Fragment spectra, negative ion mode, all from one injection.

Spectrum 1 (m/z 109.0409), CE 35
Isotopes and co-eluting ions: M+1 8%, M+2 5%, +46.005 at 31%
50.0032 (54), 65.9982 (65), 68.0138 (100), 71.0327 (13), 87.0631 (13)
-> C5H5N2O-; most likely C5H6N2O as [M-H]-. No structure assigned. (p = 0.93). Retention time: 6.1 min.
Annotated peaks: 50.0032 C3N- | 65.9982 C3NO- | 68.0138 C3H2NO-

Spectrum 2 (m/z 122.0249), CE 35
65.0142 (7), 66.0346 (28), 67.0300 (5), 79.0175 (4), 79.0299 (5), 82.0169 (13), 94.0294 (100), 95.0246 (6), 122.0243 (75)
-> C6H4NO2-; most likely C6H5NO2 as [M-H]-. No structure assigned. (p = 0.95). Retention time: 6.1 min.
Chance of each structure for C6H5NO2 [M-H]-: 9% 3-Hydroxyisonicotinaldehyde, O=Cc1ccncc1O | 4% 1-ethenylpyrrole-2,3-dione, C=CN1C=CC(=O)C1=O | 4% 4-oxo-1H-pyridine-2-carbaldehyde, O=Cc1cc(=O)cc[nH]1 | 83% something else
Annotated peaks: 66.0346 C4H4N- | 94.0294 C5H4NO- | 122.0243 C6H4NO2- precursor

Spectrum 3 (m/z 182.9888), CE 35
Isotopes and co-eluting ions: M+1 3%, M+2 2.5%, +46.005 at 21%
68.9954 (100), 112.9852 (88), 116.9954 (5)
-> Composition C3HF6O2-; not identified further. Class: Organooxygen compounds. (p = 0.92). Retention time: 6.1 min.
Annotated peaks: 68.9954 CF3- | 112.9852 C2F3O2-

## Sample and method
Organism: Homo sapiens
Acquired on: Thermo Orbitrap Fusion Lumos Tribrid
Method: reversed-phase negative mode
Material: pre-infusion CD19 CAR-T cells
Clinical group: leukemia
Sample: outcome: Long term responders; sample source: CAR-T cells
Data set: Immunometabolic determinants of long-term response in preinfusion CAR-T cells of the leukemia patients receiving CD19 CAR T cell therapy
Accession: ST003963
